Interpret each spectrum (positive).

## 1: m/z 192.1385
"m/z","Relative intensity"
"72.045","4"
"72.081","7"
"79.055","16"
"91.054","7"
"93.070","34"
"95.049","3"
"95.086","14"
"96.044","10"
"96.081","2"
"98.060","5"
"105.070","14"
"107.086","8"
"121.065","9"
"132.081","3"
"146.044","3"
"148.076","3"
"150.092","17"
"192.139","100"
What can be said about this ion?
Ion formula C12H18NO+; adduct and structure open. Observed at 456 s.
Peak assignments: 72.045 = C3H6NO+; 72.081 = C4H10N+; 79.055 = C6H7+; 91.054 = C7H7+; 93.070 = C7H9+; 95.049 = C6H7O+; 95.086 = C7H11+; 96.044 = C5H6NO+; 96.081 = C6H10N+; 98.060 = C5H8NO+; 105.070 = C8H9+; 107.086 = C8H11+; 121.065 = C8H9O+; 132.081 = C9H10N+; 148.076 = C9H10NO+; 150.092 = C9H12NO+; 192.139 = precursor

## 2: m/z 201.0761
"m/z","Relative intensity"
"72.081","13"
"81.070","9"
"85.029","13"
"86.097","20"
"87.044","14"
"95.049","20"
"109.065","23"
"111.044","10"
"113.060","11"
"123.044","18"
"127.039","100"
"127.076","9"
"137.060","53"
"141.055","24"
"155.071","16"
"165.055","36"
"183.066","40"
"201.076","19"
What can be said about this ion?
Ion C9H13O5+; neutral C9H12O5, RDBE 4; structure open. Observed at 385 s.
Peak assignments: 81.070 = C6H9+; 85.029 = C4H5O2+; 87.044 = C4H7O2+; 95.049 = C6H7O+; 109.065 = C7H9O+; 111.044 = C6H7O2+; 113.060 = C6H9O2+; 123.044 = C7H7O2+; 127.039 = C6H7O3+; 127.076 = C7H11O2+; 137.060 = C8H9O2+; 141.055 = C7H9O3+; 155.071 = C8H11O3+; 165.055 = C9H9O3+; 183.066 = C9H11O4+; 201.076 = precursor

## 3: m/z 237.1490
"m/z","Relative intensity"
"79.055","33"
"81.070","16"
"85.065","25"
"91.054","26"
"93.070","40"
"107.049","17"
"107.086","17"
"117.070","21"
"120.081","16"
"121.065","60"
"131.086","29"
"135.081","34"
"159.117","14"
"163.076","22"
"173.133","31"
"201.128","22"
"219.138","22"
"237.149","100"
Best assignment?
Formula C14H20O3 ([M+H]+), rings plus double bonds: 5. No structure assigned. Observed at 475 s.
Peak assignments: 79.055 = C6H7+; 81.070 = C6H9+; 85.065 = C5H9O+; 91.054 = C7H7+; 93.070 = C7H9+; 107.049 = C7H7O+; 107.086 = C8H11+; 117.070 = C9H9+; 121.065 = C8H9O+; 131.086 = C10H11+; 135.081 = C9H11O+; 159.117 = C12H15+; 163.076 = C10H11O2+; 173.133 = C13H17+; 201.128 = C14H17O+; 219.138 = C14H19O2+; 237.149 = precursor

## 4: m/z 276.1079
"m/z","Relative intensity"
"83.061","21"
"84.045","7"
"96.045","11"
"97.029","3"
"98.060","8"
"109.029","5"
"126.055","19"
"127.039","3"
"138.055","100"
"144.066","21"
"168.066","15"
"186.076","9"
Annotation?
Ion formula C11H18NO7+; adduct and structure open. Observed at 351 s.
Peak assignments: 84.045 = C4H6NO+; 96.045 = C5H6NO+; 98.060 = C5H8NO+; 109.029 = C6H5O2+; 126.055 = C6H8NO2+; 138.055 = C7H8NO2+; 144.066 = C6H10NO3+; 168.066 = C8H10NO3+; 186.076 = C8H12NO4+

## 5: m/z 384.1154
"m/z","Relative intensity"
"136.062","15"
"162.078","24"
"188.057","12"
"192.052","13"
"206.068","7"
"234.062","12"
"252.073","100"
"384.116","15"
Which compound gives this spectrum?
[M+H]+ of S-N6-succinyladenosine (C14H17N5O8); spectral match. O=C(O)CC(Nc1ncnc2c1ncn2C1OC(CO)C(O)C1O)C(=O)O. Observed at 487 s.
Peak assignments: 136.062 = C5H6N5+ protonated adenine; 162.078 = C7H8N5+; 188.057 = C8H6N5O+; 192.052 = C7H6N5O2+; 206.068 = C8H8N5O2+; 234.062 = C9H8N5O3+; 252.073 = C9H10N5O4+ from *n1cnc2c(NC(CC(=O)O)C(=O)O)ncnc21; 384.116 = precursor

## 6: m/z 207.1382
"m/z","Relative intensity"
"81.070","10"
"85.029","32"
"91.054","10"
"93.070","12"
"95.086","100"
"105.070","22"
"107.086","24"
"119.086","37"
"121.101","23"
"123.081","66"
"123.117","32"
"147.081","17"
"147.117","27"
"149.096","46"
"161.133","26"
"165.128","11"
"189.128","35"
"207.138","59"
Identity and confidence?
Ion formula C13H19O2+; adduct and structure open. Observed at 492 s.
Peak assignments: 81.070 = C6H9+; 85.029 = C4H5O2+; 91.054 = C7H7+; 93.070 = C7H9+; 95.086 = C7H11+; 105.070 = C8H9+; 107.086 = C8H11+; 119.086 = C9H11+; 121.101 = C9H13+; 123.081 = C8H11O+; 123.117 = C9H15+; 147.081 = C10H11O+; 147.117 = C11H15+; 149.096 = C10H13O+; 161.133 = C12H17+; 165.128 = C11H17O+; 189.128 = C13H17O+; 207.138 = precursor
Possible structures for C13H18O2 [M+H]+ (probability): 8% 4-Oxo-b-ionone, CC(=O)C=CC1=C(C)C(=O)CCC1(C)C; 5% 3,5,5-trimethyl-4-[(E)-3-oxobut-1-enyl]cyclohex-2-en-1-one, CC(=O)C=CC1C(C)=CC(=O)CC1(C)C; 87% none of these

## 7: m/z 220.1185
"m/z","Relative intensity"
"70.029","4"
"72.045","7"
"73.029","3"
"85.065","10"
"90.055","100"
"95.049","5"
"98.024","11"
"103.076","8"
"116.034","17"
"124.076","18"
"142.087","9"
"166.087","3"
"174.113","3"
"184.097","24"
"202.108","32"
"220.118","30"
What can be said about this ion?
[M+H]+ of pantothenic acid (C9H17NO5); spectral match. CC(C)(CO)C(O)C(=O)NCCC(=O)O. Observed at 399 s.
Peak assignments: 70.029 = C3H4NO+; 72.045 = C3H6NO+; 73.029 = C3H5O2+; 85.065 = C5H9O+; 90.055 = C3H8NO2+; 95.049 = C6H7O+; 98.024 = C4H4NO2+; 103.076 = C5H11O2+ from *C(O)C(C)(C)CO; 116.034 = C4H6NO3+ from *C(=O)NCCC(=O)O; 124.076 = C7H10NO+; 142.087 = C7H12NO2+; 166.087 = C9H12NO2+; 174.113 = C8H16NO3+; 184.097 = C9H14NO3+; 202.108 = C9H16NO4+; 220.118 = precursor

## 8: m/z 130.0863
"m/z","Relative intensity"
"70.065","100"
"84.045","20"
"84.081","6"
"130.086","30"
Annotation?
Ion formula C6H12NO2+; adduct and structure open. Observed at 486 s.
Peak assignments: 70.065 = C4H8N+; 84.045 = C4H6NO+; 84.081 = C5H10N+; 130.086 = precursor
Possible structures for C6H11NO2 [M+H]+ (probability): 11% O=C(O)CC1CCCN1; 89% none of these

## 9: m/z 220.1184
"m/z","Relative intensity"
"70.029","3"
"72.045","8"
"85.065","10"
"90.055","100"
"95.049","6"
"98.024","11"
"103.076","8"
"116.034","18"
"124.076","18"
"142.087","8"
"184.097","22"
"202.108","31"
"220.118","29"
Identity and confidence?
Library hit: pantothenic acid; C9H17NO5; [M+H]+; CC(C)(CO)C(O)C(=O)NCCC(=O)O. Observed at 362 s.
Peak assignments: 70.029 = C3H4NO+; 72.045 = C3H6NO+; 85.065 = C5H9O+; 90.055 = C3H8NO2+; 95.049 = C6H7O+; 98.024 = C4H4NO2+; 103.076 = C5H11O2+ from *C(O)C(C)(C)CO; 116.034 = C4H6NO3+ from *C(=O)NCCC(=O)O; 124.076 = C7H10NO+; 142.087 = C7H12NO2+; 184.097 = C9H14NO3+; 202.108 = C9H16NO4+; 220.118 = precursor

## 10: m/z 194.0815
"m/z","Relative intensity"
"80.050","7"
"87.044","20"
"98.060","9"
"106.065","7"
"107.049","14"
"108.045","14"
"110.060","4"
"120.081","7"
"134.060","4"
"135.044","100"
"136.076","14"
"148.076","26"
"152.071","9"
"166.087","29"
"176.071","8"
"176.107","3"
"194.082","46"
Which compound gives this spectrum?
Ion formula C10H12NO3+; adduct and structure open. Observed at 363 s.
Peak assignments: 80.050 = C5H6N+; 87.044 = C4H7O2+; 98.060 = C5H8NO+; 106.065 = C7H8N+; 107.049 = C7H7O+; 108.045 = C6H6NO+; 120.081 = C8H10N+; 134.060 = C8H8NO+; 135.044 = C8H7O2+; 136.076 = C8H10NO+; 148.076 = C9H10NO+; 152.071 = C8H10NO2+; 166.087 = C9H12NO2+; 176.071 = C10H10NO2+; 194.082 = precursor

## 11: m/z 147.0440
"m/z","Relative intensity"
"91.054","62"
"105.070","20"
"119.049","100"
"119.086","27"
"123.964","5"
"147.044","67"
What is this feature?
Ion formula C9H7O2+; adduct and structure open. Possibly formed in the source. Observed at 494 s.
Peak assignments: 91.054 = C7H7+; 119.049 = C8H7O+; 147.044 = precursor

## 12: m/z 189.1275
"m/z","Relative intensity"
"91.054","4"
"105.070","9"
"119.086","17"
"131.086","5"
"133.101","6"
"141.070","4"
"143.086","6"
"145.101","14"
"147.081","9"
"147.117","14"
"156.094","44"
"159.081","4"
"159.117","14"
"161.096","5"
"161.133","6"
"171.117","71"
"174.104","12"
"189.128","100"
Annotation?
Ion formula C13H17O+; adduct and structure open. Observed at 493 s.
Peak assignments: 91.054 = C7H7+; 105.070 = C8H9+; 119.086 = C9H11+; 131.086 = C10H11+; 133.101 = C10H13+; 141.070 = C11H9+; 143.086 = C11H11+; 145.101 = C11H13+; 147.081 = C10H11O+; 147.117 = C11H15+; 156.094 = C12H12+•; 159.081 = C11H11O+; 159.117 = C12H15+; 161.096 = C11H13O+; 161.133 = C12H17+; 171.117 = C13H15+; 174.104 = C12H14O+•; 189.128 = precursor

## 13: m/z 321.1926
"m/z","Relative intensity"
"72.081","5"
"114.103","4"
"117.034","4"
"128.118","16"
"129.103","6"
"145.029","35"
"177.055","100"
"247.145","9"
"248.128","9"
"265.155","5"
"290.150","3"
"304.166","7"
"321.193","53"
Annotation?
Level 3: related to the [M+H]+ ion of Feruloyl agmatine, COc1cc(C=CC(=O)NCCCCN=C(N)N)ccc1O, with +CH2 (+14.0157 Da). Likely C16H24N4O3, observed as [M+H]+. The link is tentative. Observed at 475 s.
Peak assignments: 114.103 = C5H12N3+; 117.034 = C8H5O+; 128.118 = C6H14N3+; 129.103 = C6H13N2O+; 145.029 = C9H5O2+; 177.055 = C10H9O3+; 247.145 = C14H19N2O2+; 248.128 = C14H18NO3+; 290.150 = C15H20N3O3+; 304.166 = C16H22N3O3+; 321.193 = precursor

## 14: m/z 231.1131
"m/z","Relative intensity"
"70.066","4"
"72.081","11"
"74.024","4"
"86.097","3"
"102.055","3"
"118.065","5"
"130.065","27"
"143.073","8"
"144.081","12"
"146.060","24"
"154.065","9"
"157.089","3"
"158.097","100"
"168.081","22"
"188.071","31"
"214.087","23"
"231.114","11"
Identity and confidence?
Level 2: Tetrahydroharman-3-carboxylic acid | C13H14N2O2 | [M+H]+ | CC1NC(C(=O)O)Cc2c1[nH]c1ccccc21. Observed at 486 s.
Peak assignments: 74.024 = C2H4NO2+; 102.055 = C4H8NO2+; 118.065 = C8H8N+; 130.065 = C9H8N+ indolylmethyl (quinolinium); 144.081 = C10H10N+; 146.060 = C9H8NO+; 154.065 = C11H8N+; 158.097 = C11H12N+; 168.081 = C12H10N+; 188.071 = C11H10NO2+; 214.087 = C13H12NO2+; 231.114 = precursor

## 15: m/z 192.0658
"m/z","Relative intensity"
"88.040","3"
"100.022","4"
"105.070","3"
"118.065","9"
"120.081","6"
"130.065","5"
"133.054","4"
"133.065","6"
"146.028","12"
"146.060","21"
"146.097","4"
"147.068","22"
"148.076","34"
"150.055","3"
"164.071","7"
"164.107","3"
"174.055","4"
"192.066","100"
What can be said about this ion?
Ion formula C10H10NO3+; adduct and structure open. Observed at 383 s.
Peak assignments: 88.040 = C3H6NO2+; 105.070 = C8H9+; 118.065 = C8H8N+; 120.081 = C8H10N+; 130.065 = C9H8N+; 133.065 = C9H9O+; 146.060 = C9H8NO+; 147.068 = C9H9NO+•; 148.076 = C9H10NO+; 150.055 = C8H8NO2+; 164.071 = C9H10NO2+; 174.055 = C10H8NO2+; 192.066 = precursor

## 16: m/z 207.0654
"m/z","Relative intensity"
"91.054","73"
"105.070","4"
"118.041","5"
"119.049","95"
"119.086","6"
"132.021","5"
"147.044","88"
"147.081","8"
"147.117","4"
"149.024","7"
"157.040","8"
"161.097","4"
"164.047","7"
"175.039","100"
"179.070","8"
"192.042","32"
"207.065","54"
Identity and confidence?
[M+H-H2O]+ of Sinapic acid (C11H12O5); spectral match. COc1cc(C=CC(=O)O)cc(OC)c1O. Observed at 486 s.
Peak assignments: 91.054 = C7H7+ benzyl/tropylium; 119.049 = C8H7O+; 147.044 = C9H7O2+ coumaroyl acylium; 149.024 = C8H5O3+; 175.039 = C10H7O3+; 179.070 = C10H11O3+; 192.042 = C10H8O4+•; 207.065 = precursor

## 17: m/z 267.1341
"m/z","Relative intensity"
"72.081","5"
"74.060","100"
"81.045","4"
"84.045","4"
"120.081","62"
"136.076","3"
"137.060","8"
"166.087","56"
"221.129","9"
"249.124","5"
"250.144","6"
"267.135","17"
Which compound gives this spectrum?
Level 2: H-Thr-Phe-OH | C13H18N2O4 | [M+H]+ | O=C(O)C(Cc1ccccc1)NC(=O)C(N)C(C)O. Observed at 389 s.
Peak assignments: 72.081 = C4H10N+; 74.060 = C3H8NO+; 84.045 = C4H6NO+; 120.081 = C8H10N+ phenylalanine immonium; 136.076 = C8H10NO+; 137.060 = C8H9O2+; 166.087 = C9H12NO2+ from *NC(Cc1ccccc1)C(=O)O; 221.129 = C12H17N2O2+; 249.124 = C13H17N2O3+; 267.135 = precursor

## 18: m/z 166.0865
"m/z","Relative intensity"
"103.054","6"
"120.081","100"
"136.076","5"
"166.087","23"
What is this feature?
Ion formula C9H12NO2+; adduct and structure open. Observed at 369 s.
Peak assignments: 103.054 = C8H7+; 120.081 = C8H10N+; 136.076 = C8H10NO+; 166.087 = precursor

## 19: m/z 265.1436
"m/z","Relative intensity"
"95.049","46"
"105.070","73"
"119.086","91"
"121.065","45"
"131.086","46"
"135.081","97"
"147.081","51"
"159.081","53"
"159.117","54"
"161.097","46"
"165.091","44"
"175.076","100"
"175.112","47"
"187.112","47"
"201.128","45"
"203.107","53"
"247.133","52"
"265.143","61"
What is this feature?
Ion formula C15H21O4+; adduct and structure open. Observed at 474 s.
Peak assignments: 95.049 = C6H7O+; 105.070 = C8H9+; 119.086 = C9H11+; 121.065 = C8H9O+; 131.086 = C10H11+; 135.081 = C9H11O+; 147.081 = C10H11O+; 159.081 = C11H11O+; 159.117 = C12H15+; 161.097 = C11H13O+; 165.091 = C10H13O2+; 175.076 = C11H11O2+; 175.112 = C12H15O+; 187.112 = C13H15O+; 201.128 = C14H17O+; 203.107 = C13H15O2+; 247.133 = C15H19O3+; 265.143 = precursor

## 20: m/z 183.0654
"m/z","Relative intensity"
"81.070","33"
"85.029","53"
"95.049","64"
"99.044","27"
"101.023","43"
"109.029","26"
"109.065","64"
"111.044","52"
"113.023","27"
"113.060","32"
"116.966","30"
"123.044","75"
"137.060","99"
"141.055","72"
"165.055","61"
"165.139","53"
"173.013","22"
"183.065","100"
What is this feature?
Ion formula C9H11O4+; adduct and structure open. Observed at 425 s.
Peak assignments: 81.070 = C6H9+; 85.029 = C4H5O2+; 95.049 = C6H7O+; 99.044 = C5H7O2+; 101.023 = C4H5O3+; 109.029 = C6H5O2+; 109.065 = C7H9O+; 111.044 = C6H7O2+; 113.023 = C5H5O3+; 113.060 = C6H9O2+; 123.044 = C7H7O2+; 137.060 = C8H9O2+; 141.055 = C7H9O3+; 165.055 = C9H9O3+; 183.065 = precursor

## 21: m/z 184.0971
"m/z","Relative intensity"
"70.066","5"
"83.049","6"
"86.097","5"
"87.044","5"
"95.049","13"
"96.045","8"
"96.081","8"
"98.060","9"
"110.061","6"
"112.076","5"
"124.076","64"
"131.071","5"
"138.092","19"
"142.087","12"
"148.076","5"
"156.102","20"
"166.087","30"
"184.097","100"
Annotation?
Ion formula C9H14NO3+; adduct and structure open. Observed at 398 s.
Peak assignments: 70.066 = C4H8N+; 83.049 = C5H7O+; 86.097 = C5H12N+; 87.044 = C4H7O2+; 95.049 = C6H7O+; 96.045 = C5H6NO+; 96.081 = C6H10N+; 98.060 = C5H8NO+; 110.061 = C6H8NO+; 112.076 = C6H10NO+; 124.076 = C7H10NO+; 131.071 = C6H11O3+; 138.092 = C8H12NO+; 142.087 = C7H12NO2+; 148.076 = C9H10NO+; 156.102 = C8H14NO2+; 166.087 = C9H12NO2+; 184.097 = precursor

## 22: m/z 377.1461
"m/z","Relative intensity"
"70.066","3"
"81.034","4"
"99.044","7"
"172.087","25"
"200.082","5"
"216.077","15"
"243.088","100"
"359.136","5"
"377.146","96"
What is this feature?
Riboflavin, C17H20N4O6, [M+H]+, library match (level 2). SMILES C(O)(Cn1c2nc(=O)nc(O)c-2nc2cc(C)c(C)cc21)C(O)C(O)CO Regioisomers cannot be ruled out by MS2. Observed at 492 s.
Peak assignments: 81.034 = C5H5O+; 99.044 = C5H7O2+; 172.087 = C10H10N3+; 200.082 = C11H10N3O+; 216.077 = C11H10N3O2+; 359.136 = C17H19N4O5+; 377.146 = precursor

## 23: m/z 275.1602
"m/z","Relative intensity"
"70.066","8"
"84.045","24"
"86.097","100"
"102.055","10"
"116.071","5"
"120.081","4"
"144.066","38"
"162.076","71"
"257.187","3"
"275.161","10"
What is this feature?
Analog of Leu-Glu (CC(C)CC(N)C(=O)NC(CCC(=O)O)C(=O)O); mass difference +14.0157, +CH2. Ion C12H23N2O5+, neutral C12H22N2O5. Probably one more CH2 (methylated form or homolog); the site is not known. The link is tentative. Observed at 449 s.
Peak assignments: 70.066 = C4H8N+; 84.045 = C4H6NO+; 86.097 = C5H12N+; 102.055 = C4H8NO2+; 116.071 = C5H10NO2+; 144.066 = C6H10NO3+; 162.076 = C6H12NO4+; 275.161 = precursor

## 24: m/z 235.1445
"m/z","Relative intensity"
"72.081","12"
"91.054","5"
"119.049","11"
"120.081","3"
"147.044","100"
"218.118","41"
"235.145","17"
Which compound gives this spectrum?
C13H18N2O2, [M+H]+: Coumaroyl putrescin or an isomer (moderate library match). O=C(C=Cc1ccc(O)cc1)NCCCCN. Observed at 459 s.
Peak assignments: 91.054 = C7H7+; 119.049 = C8H7O+; 147.044 = C9H7O2+; 218.118 = C13H16NO2+; 235.145 = precursor

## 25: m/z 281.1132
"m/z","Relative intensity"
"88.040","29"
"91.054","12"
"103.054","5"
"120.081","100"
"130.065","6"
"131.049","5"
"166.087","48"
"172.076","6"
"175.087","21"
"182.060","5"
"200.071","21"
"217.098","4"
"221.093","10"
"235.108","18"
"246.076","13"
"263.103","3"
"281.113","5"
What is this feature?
[M+H]+ of Asp-Phe (C13H16N2O5); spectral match. NC(CC(=O)O)C(O)=NC(Cc1ccccc1)C(=O)O. Observed at 452 s.
Peak assignments: 88.040 = C3H6NO2+; 91.054 = C7H7+ benzyl/tropylium; 103.054 = C8H7+; 120.081 = C8H10N+ phenylalanine immonium; 130.065 = C9H8N+; 131.049 = C9H7O+; 166.087 = C9H12NO2+; 172.076 = C11H10NO+; 175.087 = C10H11N2O+; 182.060 = C12H8NO+; 200.071 = C12H10NO2+; 217.098 = C12H13N2O2+; 221.093 = C11H13N2O3+ from *C(N)C(O)=NC(Cc1ccccc1)C(=O)O; 235.108 = C12H15N2O3+; 246.076 = C13H12NO4+; 263.103 = C13H15N2O4+; 281.113 = precursor

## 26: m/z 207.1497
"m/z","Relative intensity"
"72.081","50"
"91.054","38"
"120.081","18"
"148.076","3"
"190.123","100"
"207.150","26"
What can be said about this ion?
Ion C12H19N2O+, likely [M+H]+ of C12H18N2O; structure open. Observed at 374 s.
Peak assignments: 72.081 = C4H10N+; 91.054 = C7H7+; 120.081 = C8H10N+; 190.123 = C12H16NO+; 207.150 = precursor
Possible structures for C12H18N2O [M+H]+ (probability): 22% N-(4-aminobutyl)-2-phenylacetamide, NCCCCNC(=O)Cc1ccccc1 (in silico); 78% none of these

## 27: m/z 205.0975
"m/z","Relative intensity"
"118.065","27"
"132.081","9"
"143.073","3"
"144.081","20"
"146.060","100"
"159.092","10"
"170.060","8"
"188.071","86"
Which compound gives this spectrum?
C11H12N2O2, seen as [M+H]+. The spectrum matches Tryptophan, NC(Cc1c[nH]c2ccccc12)C(=O)O (MSI level 2). Alternative with the same formula: O=C(O)CNCc1c[nH]c2ccccc12. Observed at 445 s.
Peak assignments: 118.065 = C8H8N+; 132.081 = C9H10N+; 144.081 = C10H10N+; 146.060 = C9H8NO+; 159.092 = C10H11N2+; 170.060 = C11H8NO+; 188.071 = C11H10NO2+

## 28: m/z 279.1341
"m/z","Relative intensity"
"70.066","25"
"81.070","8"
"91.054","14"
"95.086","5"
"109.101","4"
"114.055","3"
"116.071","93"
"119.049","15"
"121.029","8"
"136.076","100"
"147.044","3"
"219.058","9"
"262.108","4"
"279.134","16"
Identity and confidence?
tyrosyl-proline, C14H18N2O4, [M+H]+, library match (level 2). SMILES NC(Cc1ccc(O)cc1)C(=O)N1CCCC1C(=O)O. Observed at 376 s.
Peak assignments: 70.066 = C4H8N+ pyrrolinium (proline/pyrrolidine immonium); 91.054 = C7H7+ benzyl/tropylium; 114.055 = C5H8NO2+ from *N1CCCC1C(=O)O; 116.071 = C5H10NO2+ from *N1CCCC1C(=O)O; 119.049 = C8H7O+; 136.076 = C8H10NO+ tyrosine immonium; 147.044 = C9H7O2+; 262.108 = C14H16NO4+; 279.134 = precursor

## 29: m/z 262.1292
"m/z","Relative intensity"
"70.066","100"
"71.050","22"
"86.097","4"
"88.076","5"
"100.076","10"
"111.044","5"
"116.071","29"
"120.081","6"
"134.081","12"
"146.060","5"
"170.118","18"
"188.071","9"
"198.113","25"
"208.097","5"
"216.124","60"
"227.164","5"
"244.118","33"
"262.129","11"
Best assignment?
Ion C11H20NO6+, likely [M+H]+ of C11H19NO6; structure open. Class: Carboxylic acids and derivatives. Observed at 466 s.
Peak assignments: 70.066 = C4H8N+; 71.050 = C4H7O+; 86.097 = C5H12N+; 88.076 = C4H10NO+; 100.076 = C5H10NO+; 111.044 = C6H7O2+; 116.071 = C5H10NO2+; 120.081 = C8H10N+; 134.081 = C5H12NO3+; 146.060 = C9H8NO+; 170.118 = C9H16NO2+; 198.113 = C10H16NO3+; 208.097 = C11H14NO3+; 216.124 = C10H18NO4+; 244.118 = C11H18NO5+; 262.129 = precursor

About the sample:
Species: Solanum lycopersicum
MS platform: Q Exactive
Preparation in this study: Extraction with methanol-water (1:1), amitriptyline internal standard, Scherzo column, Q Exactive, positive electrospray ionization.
Extract: methanol-water (1:1)
Method: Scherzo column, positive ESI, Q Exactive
Material: Endocarp
Study: Tomato Endophyte Positive Mode
Tags: Tomato, Endophyte
Repository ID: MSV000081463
